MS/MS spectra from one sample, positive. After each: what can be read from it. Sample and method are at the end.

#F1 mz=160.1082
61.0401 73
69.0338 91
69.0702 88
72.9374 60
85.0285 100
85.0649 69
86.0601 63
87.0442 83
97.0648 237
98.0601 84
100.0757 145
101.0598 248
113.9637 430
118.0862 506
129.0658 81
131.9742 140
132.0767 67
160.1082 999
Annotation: Ion C6H14N3O2+, likely [M+H]+ of C6H13N3O2; structure open. Observed at 0.4 min.
Possible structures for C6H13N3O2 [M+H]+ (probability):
  ethyl 2-[carbamimidoyl(methyl)amino]acetate, CCOC(=O)CN(C)C(=N)N: 0.42
  none of these: 0.58
Fragment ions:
  160.1082 = C6H14N3O2+ (precursor)
  132.0767 = C4H10N3O2+ loss of C2H4
  129.0658 = C5H9N2O2+ loss of CH5N
  118.0862 = C5H12NO2+ loss of CH2N2
  101.0598 = C5H9O2+ loss of CH5N3
  100.0757 = C5H10NO+ loss of CH4N2O
  98.0601 = C5H8NO+ loss of CH6N2O
  87.0442 = C4H7O2+ loss of C2H7N3
  86.0601 = C4H8NO+ loss of C2H6N2O
  85.0649 = C5H9O+ loss of CH5N3O
  85.0285 = C4H5O2+ loss of C2H9N3
  69.0702 = C5H9+ loss of CH5N3O2
  69.0338 = C4H5O+ loss of C2H9N3O

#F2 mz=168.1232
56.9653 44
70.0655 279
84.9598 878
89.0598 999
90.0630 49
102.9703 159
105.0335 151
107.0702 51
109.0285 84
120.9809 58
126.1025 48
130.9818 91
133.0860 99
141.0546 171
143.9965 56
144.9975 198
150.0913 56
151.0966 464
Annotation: The ion is C6H18NO4+. Observed at 0.4 min.
Fragment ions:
  151.0966 = C6H15O4+ loss of NH3
  133.0860 = C6H13O3+ loss of H2O + NH3
  107.0702 = C4H11O3+ loss of C2H7NO
  89.0598 = C4H9O2+ loss of C2H9NO2

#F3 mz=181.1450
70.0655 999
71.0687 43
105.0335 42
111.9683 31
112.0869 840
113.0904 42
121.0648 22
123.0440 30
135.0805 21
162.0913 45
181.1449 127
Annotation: The ion is C9H17N4+. Another ion of the same compound would help confirm this. Observed at 0.6 min.
Fragment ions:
  181.1449 = C9H17N4+ (precursor)
  112.0869 = C5H10N3+ loss of C4H7N
  70.0655 = C4H8N+ loss of C5H9N3

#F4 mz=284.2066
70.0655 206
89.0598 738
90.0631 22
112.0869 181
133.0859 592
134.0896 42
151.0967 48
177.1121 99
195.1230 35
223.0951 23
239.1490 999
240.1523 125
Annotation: The ion is C12H30NO6+. Class: Organooxygen compounds. Observed at 1.0 min.
Fragment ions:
  239.1490 = C10H23O6+ loss of C2H7N
  151.0967 = C6H15O4+ loss of C6H15NO2
  133.0859 = C6H13O3+ loss of C6H17NO3
  89.0598 = C4H9O2+ loss of C8H21NO4

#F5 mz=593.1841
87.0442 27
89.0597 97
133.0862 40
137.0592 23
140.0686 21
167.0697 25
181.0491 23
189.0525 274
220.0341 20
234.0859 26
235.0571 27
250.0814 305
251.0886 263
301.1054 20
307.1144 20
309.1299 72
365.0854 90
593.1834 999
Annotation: Ion C26H34NaO14+, likely [M+Na]+ of C26H34O14; structure open. Class: Tannins. Observed at 2.0 min.
Possible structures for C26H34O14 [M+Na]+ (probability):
  COc1cc(C(=O)OCC2OC(Oc3c(OC)cc(CC(O)CO)cc3OC)C(O)C(O)C2O)cc(OC)c1O (in silico): 0.19
  none of these: 0.81
Fragment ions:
  593.1834 = C26H34NaO14+ (precursor)
  309.1299 = C14H22NaO6+
  307.1144 = C14H20NaO6+
  251.0886 = C11H16NaO5+
  250.0814 = C11H15NaO5+•
  235.0571 = C10H12NaO5+
  189.0525 = C9H10NaO3+
  181.0491 = C9H9O4+
  167.0697 = C9H11O3+
  137.0592 = C8H9O2+
  133.0862 = C6H13O3+
  89.0597 = C4H9O2+
  87.0442 = C4H7O2+

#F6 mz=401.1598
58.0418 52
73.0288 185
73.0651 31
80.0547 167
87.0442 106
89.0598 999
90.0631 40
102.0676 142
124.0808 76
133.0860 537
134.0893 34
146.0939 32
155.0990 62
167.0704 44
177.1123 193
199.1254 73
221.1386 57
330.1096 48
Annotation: Ion C22H25O7+, likely [M+H]+ of C22H24O7; structure open. Observed at 2.2 min.
Fragment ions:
  177.1123 = C8H17O4+
  167.0704 = C9H11O3+
  133.0860 = C6H13O3+
  89.0598 = C4H9O2+
  87.0442 = C4H7O2+
  73.0288 = C3H5O2+

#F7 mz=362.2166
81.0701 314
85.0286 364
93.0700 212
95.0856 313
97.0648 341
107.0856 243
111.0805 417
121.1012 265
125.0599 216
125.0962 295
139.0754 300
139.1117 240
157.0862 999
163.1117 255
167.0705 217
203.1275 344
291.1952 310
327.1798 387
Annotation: Ion C17H32NO7+, likely [M+NH4]+ of C17H28O7; structure open. Observed at 2.9 min.
Possible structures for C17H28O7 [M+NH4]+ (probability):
  Monic acid A, CC(=CC(=O)O)CC1OCC(CC2OC2C(C)C(C)O)C(O)C1O: 0.28
  none of these: 0.72
Fragment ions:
  327.1798 = C17H27O6+ loss of H2O + NH3
  203.1275 = C10H19O4+ loss of C7H13NO3
  167.0705 = C9H11O3+ loss of C8H21NO4
  163.1117 = C11H15O+ loss of C6H17NO6
  157.0862 = C8H13O3+
  139.1117 = C9H15O+
  139.0754 = C8H11O2+
  125.0962 = C8H13O+
  125.0599 = C7H9O2+
  121.1012 = C9H13+
  111.0805 = C7H11O+
  107.0856 = C8H11+
  97.0648 = C6H9O+
  95.0856 = C7H11+
  93.0700 = C7H9+
  85.0286 = C4H5O2+
  81.0701 = C6H9+

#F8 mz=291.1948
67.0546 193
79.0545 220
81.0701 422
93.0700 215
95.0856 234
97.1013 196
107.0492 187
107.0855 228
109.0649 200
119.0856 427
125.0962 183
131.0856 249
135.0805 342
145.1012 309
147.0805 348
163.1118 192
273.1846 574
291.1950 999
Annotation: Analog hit: FA 18:2;O3 | [M+H-2H2O]+ | delta -2.0157 | -H2. (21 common, 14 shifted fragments) That gives C18H27O3+. The link is tentative. Observed at 3.3 min.
Fragment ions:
  291.1950 = C18H27O3+ (precursor)
  273.1846 = C18H25O2+ loss of H2O
  163.1118 = C11H15O+ loss of C7H12O2
  147.0805 = C10H11O+ loss of C8H16O2
  145.1012 = C11H13+ loss of C7H14O3
  135.0805 = C9H11O+ loss of C9H16O2
  131.0856 = C10H11+ loss of C8H16O3
  125.0962 = C8H13O+ loss of C10H14O2
  119.0856 = C9H11+ loss of C9H16O3
  109.0649 = C7H9O+ loss of C11H18O2
  107.0855 = C8H11+ loss of C10H16O3
  107.0492 = C7H7O+ loss of C11H20O2
  97.1013 = C7H13+ loss of C11H14O3
  95.0856 = C7H11+ loss of C11H16O3
  93.0700 = C7H9+ loss of C11H18O3
  81.0701 = C6H9+
  79.0545 = C6H7+
  67.0546 = C5H7+

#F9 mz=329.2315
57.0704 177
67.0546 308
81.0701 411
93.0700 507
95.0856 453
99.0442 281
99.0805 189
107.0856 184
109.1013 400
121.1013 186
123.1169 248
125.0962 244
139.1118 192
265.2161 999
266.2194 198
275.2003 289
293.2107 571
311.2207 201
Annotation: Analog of Nephromopsic acid (CCCCCCCCCCCCCC1OC(=O)C(C)C1C(=O)O); mass difference +1.9793, +O -CH2. (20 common, 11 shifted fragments) That gives C18H32O5 ([M+H]+). The link is tentative. Observed at 3.5 min.
Fragment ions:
  311.2207 = C18H31O4+ loss of H2O
  293.2107 = C18H29O3+ loss of 2 H2O
  275.2003 = C18H27O2+ loss of 3 H2O
  265.2161 = C17H29O2+ loss of CH2O2 + H2O
  139.1118 = C9H15O+ loss of C9H18O4
  125.0962 = C8H13O+
  123.1169 = C9H15+
  121.1013 = C9H13+
  109.1013 = C8H13+
  107.0856 = C8H11+
  99.0805 = C6H11O+
  99.0442 = C5H7O2+
  95.0856 = C7H11+
  93.0700 = C7H9+
  81.0701 = C6H9+
  67.0546 = C5H7+
  57.0704 = C4H9+

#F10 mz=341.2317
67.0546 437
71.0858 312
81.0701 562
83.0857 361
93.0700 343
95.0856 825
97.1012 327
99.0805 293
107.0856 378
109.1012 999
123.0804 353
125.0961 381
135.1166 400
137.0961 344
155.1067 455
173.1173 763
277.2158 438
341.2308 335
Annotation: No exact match. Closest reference: FA 18:2;O ([M+H]+ 297.2424), shifted by +43.9898 (+CO2). (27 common, 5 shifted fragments) Likely C19H32O5, observed as [M+H]+. The formula is firmer than the structure. Observed at 3.7 min.
Fragment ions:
  341.2308 = C19H33O5+ (precursor)
  155.1067 = C9H15O2+ loss of C10H18O3
  135.1166 = C10H15+
  125.0961 = C8H13O+
  109.1012 = C8H13+
  107.0856 = C8H11+
  99.0805 = C6H11O+
  97.1012 = C7H13+
  95.0856 = C7H11+
  93.0700 = C7H9+
  83.0857 = C6H11+
  81.0701 = C6H9+
  71.0858 = C5H11+
  67.0546 = C5H7+

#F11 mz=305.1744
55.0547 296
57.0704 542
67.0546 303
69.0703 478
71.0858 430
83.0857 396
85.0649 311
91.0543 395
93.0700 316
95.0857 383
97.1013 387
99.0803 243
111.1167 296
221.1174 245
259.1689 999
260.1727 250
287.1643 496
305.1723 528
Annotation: Not annotated. Observed at 3.7 min.

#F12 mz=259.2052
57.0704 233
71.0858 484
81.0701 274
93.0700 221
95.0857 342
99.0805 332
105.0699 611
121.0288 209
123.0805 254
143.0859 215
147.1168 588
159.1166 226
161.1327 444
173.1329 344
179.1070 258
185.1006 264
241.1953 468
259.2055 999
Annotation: The ion is C18H27O+. Observed at 3.7 min.
Fragment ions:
  259.2055 = C18H27O+ (precursor)
  241.1953 = C18H25+ loss of H2O
  173.1329 = C13H17+ loss of C5H10O
  161.1327 = C12H17+ loss of C6H10O
  159.1166 = C12H15+ loss of C6H12O
  147.1168 = C11H15+ loss of C7H12O
  143.0859 = C11H11+ loss of C7H16O
  123.0805 = C8H11O+ loss of C10H16
  105.0699 = C8H9+ loss of C10H18O
  99.0805 = C6H11O+ loss of C12H16
  95.0857 = C7H11+ loss of C11H16O
  93.0700 = C7H9+ loss of C11H18O
  81.0701 = C6H9+ loss of C12H18O
  71.0858 = C5H11+ loss of C13H16O
  57.0704 = C4H9+

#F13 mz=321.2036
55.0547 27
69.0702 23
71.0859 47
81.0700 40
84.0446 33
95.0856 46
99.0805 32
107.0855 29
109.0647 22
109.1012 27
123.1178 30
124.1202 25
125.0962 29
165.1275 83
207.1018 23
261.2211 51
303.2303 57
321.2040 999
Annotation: Ion C17H30NaO4+, likely [M+Na]+ of C17H30O4; structure open. Another ion of the same compound would help confirm this. Observed at 3.7 min.
Fragment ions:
  321.2040 = C17H30NaO4+ (precursor)
  165.1275 = C11H17O+ loss of C6H13NaO3
  125.0962 = C8H13O+ loss of C9H17NaO3
  123.1178 = C9H15+ loss of C8H15NaO4
  109.1012 = C8H13+
  109.0647 = C7H9O+
  107.0855 = C8H11+
  99.0805 = C6H11O+
  95.0856 = C7H11+
  81.0700 = C6H9+
  71.0859 = C5H11+
  69.0702 = C5H9+
  55.0547 = C4H7+

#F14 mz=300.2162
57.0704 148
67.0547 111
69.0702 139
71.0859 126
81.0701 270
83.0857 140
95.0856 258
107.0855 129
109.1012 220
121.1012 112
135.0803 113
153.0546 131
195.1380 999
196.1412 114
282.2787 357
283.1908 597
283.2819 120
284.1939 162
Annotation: Ion C16H30NO4+, likely [M+NH4]+ of C16H26O4; structure open. Observed at 4.0 min.
Fragment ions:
  283.1908 = C16H27O4+ loss of NH3
  195.1380 = C12H19O2+ loss of C4H11NO2
  153.0546 = C8H9O3+ loss of C8H21NO
  135.0803 = C9H11O+ loss of C7H19NO3
  121.1012 = C9H13+ loss of C7H17NO4
  109.1012 = C8H13+ loss of C8H17NO4
  107.0855 = C8H11+ loss of C8H19NO4
  95.0856 = C7H11+
  83.0857 = C6H11+
  81.0701 = C6H9+
  71.0859 = C5H11+
  69.0702 = C5H9+
  67.0547 = C5H7+
  57.0704 = C4H9+

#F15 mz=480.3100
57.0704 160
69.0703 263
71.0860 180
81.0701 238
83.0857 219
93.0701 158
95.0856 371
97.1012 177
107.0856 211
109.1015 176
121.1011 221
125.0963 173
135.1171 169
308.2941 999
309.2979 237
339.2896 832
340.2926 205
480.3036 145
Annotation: The ion is C23H47NO7P+. Class: Glycerophospholipids. Observed at 4.1 min.
Fragment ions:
  480.3036 = C23H47NO7P+ (precursor)
  339.2896 = C21H39O3+ loss of C2H8NO4P
  308.2941 = C20H38NO+ loss of C3H9O6P
  135.1171 = C10H15+
  125.0963 = C8H13O+
  121.1011 = C9H13+
  109.1015 = C8H13+
  107.0856 = C8H11+
  97.1012 = C7H13+
  95.0856 = C7H11+
  93.0701 = C7H9+
  83.0857 = C6H11+
  81.0701 = C6H9+
  71.0860 = C5H11+
  69.0703 = C5H9+
  57.0704 = C4H9+

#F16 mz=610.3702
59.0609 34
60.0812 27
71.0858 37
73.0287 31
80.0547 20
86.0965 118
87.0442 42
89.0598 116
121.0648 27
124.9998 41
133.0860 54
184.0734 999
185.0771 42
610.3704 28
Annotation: The ion is C29H57NO10P+. Class: Glycerophospholipids. Observed at 4.2 min.
Fragment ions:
  610.3704 = C29H57NO10P+ (precursor)
  184.0734 = C5H15NO4P+
  133.0860 = C6H13O3+
  124.9998 = C2H6O4P+
  89.0598 = C4H9O2+
  87.0442 = C4H7O2+
  86.0965 = C5H12N+

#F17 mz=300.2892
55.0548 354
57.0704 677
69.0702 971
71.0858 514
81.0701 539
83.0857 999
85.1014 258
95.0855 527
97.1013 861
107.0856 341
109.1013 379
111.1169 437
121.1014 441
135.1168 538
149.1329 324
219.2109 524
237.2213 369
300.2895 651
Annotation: Level 3: related to FA 18:1 amide, with +H2O (+18.0106 Da). 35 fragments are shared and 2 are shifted. Ion formula C18H38NO2+. Likely change: water added: a hydrated form, or a less dehydrated ion of the same compound. The scaffold is a hypothesis. Observed at 5.1 min.
Fragment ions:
  300.2895 = C18H38NO2+ (precursor)
  149.1329 = C11H17+ loss of C7H21NO2
  135.1168 = C10H15+ loss of C8H23NO2
  121.1014 = C9H13+ loss of C9H25NO2
  111.1169 = C8H15+ loss of C10H23NO2
  109.1013 = C8H13+ loss of C10H25NO2
  107.0856 = C8H11+ loss of C10H27NO2
  97.1013 = C7H13+
  95.0855 = C7H11+
  85.1014 = C6H13+
  83.0857 = C6H11+
  81.0701 = C6H9+
  71.0858 = C5H11+
  69.0702 = C5H9+
  57.0704 = C4H9+
  55.0548 = C4H7+

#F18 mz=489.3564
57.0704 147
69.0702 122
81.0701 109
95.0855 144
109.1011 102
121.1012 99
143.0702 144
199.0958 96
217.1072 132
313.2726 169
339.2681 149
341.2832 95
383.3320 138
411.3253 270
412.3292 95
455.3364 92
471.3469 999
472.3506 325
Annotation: The ion is C30H49O5+. Observed at 5.2 min.
Possible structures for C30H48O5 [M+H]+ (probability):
  CC1CC2OC3(OC2C(C)(C)O)C1C1(C)CCC24CC25CCC(O)C(C)(C)C5CCC4C1(C)C3O: 0.08
  CC(=O)OC(C1CCC2C(CC3C4CCC5C(C)(CCC(O)C5(C)C)C4=CCC23C)O1)C(C)(C)O: 0.05
  none of these: 0.87
Fragment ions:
  471.3469 = C30H47O4+ loss of H2O
  411.3253 = C28H43O2+ loss of C2H6O3
  383.3320 = C27H43O+ loss of C3H6O4
  341.2832 = C24H37O+ loss of C6H12O4
  339.2681 = C24H35O+ loss of C6H14O4
  313.2726 = C19H37O3+ loss of C11H12O2
  217.1072 = C10H17O5+
  199.0958 = C10H15O4+
  143.0702 = C7H11O3+
  121.1012 = C9H13+
  109.1011 = C8H13+
  95.0855 = C7H11+
  81.0701 = C6H9+
  69.0702 = C5H9+
  57.0704 = C4H9+

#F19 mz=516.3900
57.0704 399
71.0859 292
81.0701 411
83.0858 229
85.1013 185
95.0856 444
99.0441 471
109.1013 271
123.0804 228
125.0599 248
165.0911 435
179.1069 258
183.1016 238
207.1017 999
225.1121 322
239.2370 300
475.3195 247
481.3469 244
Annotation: Ion C28H54NO7+, likely [M+NH4]+ of C28H50O7; structure open. Observed at 5.4 min.
Fragment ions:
  239.2370 = C16H31O+
  225.1121 = C12H17O4+
  207.1017 = C12H15O3+
  183.1016 = C10H15O3+
  179.1069 = C11H15O2+
  165.0911 = C10H13O2+
  125.0599 = C7H9O2+
  123.0804 = C8H11O+
  109.1013 = C8H13+
  99.0441 = C5H7O2+
  95.0856 = C7H11+
  85.1013 = C6H13+
  83.0858 = C6H11+
  81.0701 = C6H9+
  71.0859 = C5H11+
  57.0704 = C4H9+

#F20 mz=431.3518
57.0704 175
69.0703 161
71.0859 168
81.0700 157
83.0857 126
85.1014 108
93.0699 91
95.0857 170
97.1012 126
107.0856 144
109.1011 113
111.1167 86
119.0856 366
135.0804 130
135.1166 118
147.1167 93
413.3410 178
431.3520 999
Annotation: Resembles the [M+H-H2O]+ spectrum of cholestan-6-oxo-3,5-diol (LMST01010126) (CC(C)CCCC(C)C1CCC2C3CC(=O)C4(O)CC(O)CCC4(C)C3CCC12C, m/z 401.3414); the precursor differs by +CH2O. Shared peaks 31, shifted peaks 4. That gives C28H47O3+. Treat the relationship as a lead only. Observed at 5.6 min.
Fragment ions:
  431.3520 = C28H47O3+ (precursor)
  413.3410 = C28H45O2+ loss of H2O
  147.1167 = C11H15+
  135.1166 = C10H15+
  135.0804 = C9H11O+
  119.0856 = C9H11+
  111.1167 = C8H15+
  109.1011 = C8H13+
  107.0856 = C8H11+
  97.1012 = C7H13+
  95.0857 = C7H11+
  93.0699 = C7H9+
  83.0857 = C6H11+
  81.0700 = C6H9+
  71.0859 = C5H11+
  69.0703 = C5H9+
  57.0704 = C4H9+

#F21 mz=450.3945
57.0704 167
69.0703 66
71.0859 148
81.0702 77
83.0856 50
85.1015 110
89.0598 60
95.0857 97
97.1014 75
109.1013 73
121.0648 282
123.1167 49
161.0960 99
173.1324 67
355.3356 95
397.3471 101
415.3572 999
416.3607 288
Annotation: Ion C28H52NO3+, likely [M+NH4]+ of C28H48O3; structure open. Observed at 5.6 min.
Fragment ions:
  415.3572 = C28H47O2+ loss of H2O + NH3
  397.3471 = C28H45O+ loss of 2 H2O + NH3
  355.3356 = C26H43+ loss of C2H9NO3
  173.1324 = C13H17+
  161.0960 = C11H13O+
  123.1167 = C9H15+
  121.0648 = C8H9O+
  109.1013 = C8H13+
  97.1014 = C7H13+
  95.0857 = C7H11+
  85.1015 = C6H13+
  83.0856 = C6H11+
  81.0702 = C6H9+
  71.0859 = C5H11+
  69.0703 = C5H9+
  57.0704 = C4H9+

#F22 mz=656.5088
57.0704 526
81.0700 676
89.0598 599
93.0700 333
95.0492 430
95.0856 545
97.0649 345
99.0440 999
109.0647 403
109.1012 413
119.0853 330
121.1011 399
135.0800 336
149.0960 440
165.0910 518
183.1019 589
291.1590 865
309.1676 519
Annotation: The ion is C37H70NO8+. Class: Fatty Acyls. Observed at 6.0 min.
Fragment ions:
  291.1590 = C17H23O4+
  183.1019 = C10H15O3+
  165.0910 = C10H13O2+
  149.0960 = C10H13O+
  135.0800 = C9H11O+
  121.1011 = C9H13+
  119.0853 = C9H11+
  109.1012 = C8H13+
  109.0647 = C7H9O+
  99.0440 = C5H7O2+
  97.0649 = C6H9O+
  95.0856 = C7H11+
  95.0492 = C6H7O+
  93.0700 = C7H9+
  81.0700 = C6H9+
  57.0704 = C4H9+

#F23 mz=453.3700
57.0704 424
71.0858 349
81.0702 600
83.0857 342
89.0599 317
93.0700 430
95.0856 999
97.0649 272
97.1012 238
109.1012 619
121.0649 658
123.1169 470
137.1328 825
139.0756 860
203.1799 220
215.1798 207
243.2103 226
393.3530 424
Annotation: The ion is C31H49O2+. Observed at 6.0 min.
Fragment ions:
  393.3530 = C29H45+ loss of C2H4O2
  243.2103 = C18H27+
  215.1798 = C16H23+
  203.1799 = C15H23+
  139.0756 = C8H11O2+
  137.1328 = C10H17+
  123.1169 = C9H15+
  121.0649 = C8H9O+
  109.1012 = C8H13+
  97.1012 = C7H13+
  97.0649 = C6H9O+
  95.0856 = C7H11+
  93.0700 = C7H9+
  83.0857 = C6H11+
  81.0702 = C6H9+
  71.0858 = C5H11+
  57.0704 = C4H9+

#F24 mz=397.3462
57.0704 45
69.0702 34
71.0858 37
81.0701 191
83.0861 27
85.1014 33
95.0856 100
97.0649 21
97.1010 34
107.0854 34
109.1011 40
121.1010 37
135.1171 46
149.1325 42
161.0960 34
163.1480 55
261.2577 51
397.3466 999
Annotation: Ion C28H45O+, likely [M+H]+ of C28H44O; structure open. Class: Steroids and steroid derivatives. Observed at 6.5 min.
Possible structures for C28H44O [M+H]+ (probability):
  campesta-3,5-dien-7-one, CC(C)C(C)CCC(C)C1CCC2C3C(=O)C=C4C=CCCC4(C)C3CCC12C: 0.10
  none of these: 0.90
Fragment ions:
  397.3466 = C28H45O+ (precursor)
  261.2577 = C19H33+ loss of C9H12O
  163.1480 = C12H19+
  161.0960 = C11H13O+
  149.1325 = C11H17+
  135.1171 = C10H15+
  121.1010 = C9H13+
  109.1011 = C8H13+
  107.0854 = C8H11+
  97.1010 = C7H13+
  97.0649 = C6H9O+
  95.0856 = C7H11+
  85.1014 = C6H13+
  83.0861 = C6H11+
  81.0701 = C6H9+
  71.0858 = C5H11+
  69.0702 = C5H9+
  57.0704 = C4H9+

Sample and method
Source: Homo sapiens
MS platform: Q Exactive
Study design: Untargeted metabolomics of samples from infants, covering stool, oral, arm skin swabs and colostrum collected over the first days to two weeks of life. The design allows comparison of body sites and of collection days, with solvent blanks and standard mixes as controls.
Sample metadata: time: day 1; material: oral cavity swab; method: C18 reverse phase, positive ESI, Q Exactive; extract: ethanol-water (9:1)
